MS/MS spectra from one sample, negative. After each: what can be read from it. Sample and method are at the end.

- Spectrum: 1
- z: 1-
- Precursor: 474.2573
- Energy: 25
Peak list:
• m/z: 474.2563; Int: 1000 (C20H36N5O8- (precursor))
• m/z: 456.2440; Int: 47 (C20H34N5O7- loss of H2O)
• m/z: 445.2482; Int: 100
• m/z: 444.2456; Int: 575 (C19H34N5O7- loss of CH2O)
• m/z: 430.2307; Int: 114 (C18H32N5O7- loss of C2H4O)
• m/z: 400.2197; Int: 273 (C17H30N5O6- loss of C3H6O2)
• m/z: 368.2297; Int: 51
• m/z: 313.1509; Int: 45 (C13H21N4O5- loss of C7H15NO3)
• m/z: 259.0857; Int: 209 (C15H9N5-•)
• m/z: 216.1349; Int: 53 (C9H18N3O3-)
• m/z: 199.1082; Int: 44 (C9H15N2O3-)
• m/z: 174.9555; Int: 54
• m/z: 172.1084; Int: 55 (C7H14N3O2-)
Result: The ion is C20H36N5O8-.

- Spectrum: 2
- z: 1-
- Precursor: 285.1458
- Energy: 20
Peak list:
• m/z: 285.1453; Int: 161 (C13H21N2O5- (precursor))
• m/z: 250.1082; Int: 43 (C13H16NO4- loss of H2O + NH3)
• m/z: 242.1591; Int: 103
• m/z: 241.1555; Int: 1000 (C12H21N2O3- loss of CO2)
• m/z: 224.1289; Int: 184 (C12H18NO3- loss of CH3NO2)
• m/z: 198.1497; Int: 164 (C11H20NO2- loss of C2HNO3)
• m/z: 195.9128; Int: 41
• m/z: 180.1391; Int: 194 (C11H18NO- loss of C2H3NO4)
• m/z: 170.1184; Int: 175 (C9H16NO2- loss of C4H5NO3)
• m/z: 151.9230; Int: 45
Result: Likely formula C13H22N2O5 ([M-H]-, ion C13H21N2O5-). Likely class: Carboxylic acids and derivatives.

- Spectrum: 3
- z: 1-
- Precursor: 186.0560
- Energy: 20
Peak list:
• m/z: 186.0557; Int: 41 (C11H8NO2- (precursor))
• m/z: 143.0692; Int: 75
• m/z: 142.0659; Int: 1000 (C10H8N- loss of CO2)
Result: Likely formula C11H9NO2 ([M-H]-, ion C11H8NO2-). Likely class: Indoles and derivatives.
Chance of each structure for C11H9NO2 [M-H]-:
  Indoleacrylic acid, O=C(O)C=Cc1c[nH]c2ccccc12 0.41
  1-methyl-1,4-dihydrofuro[3,4-b]indol-3-one, CC1OC(=O)c2[nH]c3ccccc3c21 0.04
  other 0.55

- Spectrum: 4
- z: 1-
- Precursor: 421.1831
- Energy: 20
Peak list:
• m/z: 421.1816; Int: 165 (C17H29N2O10- (precursor))
• m/z: 375.0698; Int: 62
• m/z: 332.1547; Int: 49
• m/z: 331.1508; Int: 524 (C14H23N2O7- loss of C3H6O3)
• m/z: 313.1406; Int: 65 (C14H21N2O6- loss of C3H8O4)
• m/z: 290.0872; Int: 37
• m/z: 260.1334; Int: 83
• m/z: 259.1297; Int: 1000 (C11H19N2O5- loss of C6H10O5)
• m/z: 241.1189; Int: 140 (C11H17N2O4- loss of C6H12O6)
• m/z: 200.0561; Int: 312 (C8H10NO5-)
• m/z: 128.0350; Int: 346 (C5H6NO3-)
• m/z: 96.9596; Int: 48
Result: Likely formula C17H30N2O10 ([M-H]-, ion C17H29N2O10-). Likely class: Carboxylic acids and derivatives.
Chance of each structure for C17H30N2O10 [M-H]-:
  N-Fructosyl isoleucylglutamate, CCC(C)C(NCC1(O)OCC(O)C(O)C1O)C(=O)NC(CCC(=O)O)C(=O)O 0.09
  CC(C)CC(NCC(=O)C(O)C(O)C(O)CO)C(=O)NC(CCC(=O)O)C(=O)O (in silico) 0.06
  CCC(C)C(NCC(=O)C(O)C(O)C(O)CO)C(=O)NC(CCC(=O)O)C(=O)O (in silico) 0.04
  CCC(C)C(NC1(CO)OCC(O)C(O)C1O)C(=O)NC(CCC(=O)O)C(=O)O 0.04
  other 0.77

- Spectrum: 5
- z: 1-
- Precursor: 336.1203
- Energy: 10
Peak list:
• m/z: 336.1198; Int: 595 (C15H18N3O6- (precursor))
• m/z: 319.1125; Int: 130
• m/z: 318.1091; Int: 1000 (C15H16N3O5- loss of H2O)
• m/z: 302.0859; Int: 27
• m/z: 301.0827; Int: 243 (C15H13N2O5- loss of H2O + NH3)
• m/z: 201.0378; Int: 20
Result: Likely formula C15H19N3O6 ([M-H]-, ion C15H18N3O6-).
Chance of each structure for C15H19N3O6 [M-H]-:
  Asp-Gly-Phe, NC(CC(=O)O)C(=O)NCC(=O)NC(Cc1ccccc1)C(=O)O 0.16
  Asp-Phe-Gly, NC(CC(=O)O)C(=O)NC(Cc1ccccc1)C(=O)NCC(=O)O 0.12
  CC(NC(CCC(N)=O)C(=O)O)C(=O)Nc1ccccc1C(=O)O 0.04
  other 0.68

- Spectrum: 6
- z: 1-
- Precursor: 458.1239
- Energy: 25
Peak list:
• m/z: 458.1233; Int: 446 (C19H17FN7O6- (precursor))
• m/z: 440.1132; Int: 70 (C19H15FN7O5- loss of H2O)
• m/z: 423.1043; Int: 77
• m/z: 422.1023; Int: 292 (C19H13FN7O4- loss of 2 H2O)
• m/z: 413.1204; Int: 150
• m/z: 412.1173; Int: 1000 (C18H15FN7O4- loss of CH2O2)
• m/z: 411.1095; Int: 191 (C18H14FN7O4-•)
• m/z: 405.0934; Int: 56
• m/z: 404.0919; Int: 250 (C19H11FN7O3- loss of 3 H2O)
• m/z: 386.0811; Int: 26
• m/z: 381.0992; Int: 42
• m/z: 378.1126; Int: 117 (C18H13FN7O2- loss of CH4O4)
• m/z: 364.0966; Int: 38
• m/z: 360.1019; Int: 28
• m/z: 358.1982; Int: 25
• m/z: 357.1860; Int: 23
• m/z: 356.1828; Int: 175
• m/z: 351.0645; Int: 31
• m/z: 347.0704; Int: 39
• m/z: 116.9290; Int: 108
• m/z: 98.9560; Int: 37
• m/z: 96.9607; Int: 101
Result: The ion is best explained as C19H17FN7O6-.

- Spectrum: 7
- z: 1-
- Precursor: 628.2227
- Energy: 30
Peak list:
• m/z: 610.2111; Int: 27
• m/z: 398.1677; Int: 115
• m/z: 381.1607; Int: 40
• m/z: 380.1571; Int: 375
• m/z: 308.0521; Int: 121
• m/z: 284.1442; Int: 73
• m/z: 283.1409; Int: 1000 (C12H19N4O4-)
• m/z: 265.1304; Int: 145 (C12H17N4O3-)
• m/z: 229.0464; Int: 109 (C8H9N2O6-)
• m/z: 228.0622; Int: 32
• m/z: 211.0357; Int: 445 (C8H7N2O5-)
• m/z: 193.0251; Int: 54 (C8H5N2O4-)
• m/z: 185.0563; Int: 21
• m/z: 167.0457; Int: 28
• m/z: 131.0459; Int: 56 (C4H7N2O3-)
• m/z: 114.0193; Int: 86 (C4H4NO3-)
• m/z: 96.0087; Int: 49 (C4H2NO2-)
Result: Likely formula C24H35N7O13 ([M-H]-, ion C24H34N7O13-).

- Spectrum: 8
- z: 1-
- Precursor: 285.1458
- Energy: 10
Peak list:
• m/z: 285.1452; Int: 1000 (C13H21N2O5- (precursor))
• m/z: 257.9131; Int: 26
• m/z: 242.1591; Int: 56
• m/z: 241.1555; Int: 536 (C12H21N2O3- loss of CO2)
• m/z: 239.9026; Int: 53
• m/z: 224.1287; Int: 16
• m/z: 216.9660; Int: 12
• m/z: 198.1495; Int: 24 (C11H20NO2- loss of C2HNO3)
• m/z: 180.1389; Int: 23 (C11H18NO- loss of C2H3NO4)
Result: Likely formula C13H22N2O5 ([M-H]-, ion C13H21N2O5-). Likely class: Carboxylic acids and derivatives.

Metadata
Species named by the depositors: Homo sapiens
Dataset: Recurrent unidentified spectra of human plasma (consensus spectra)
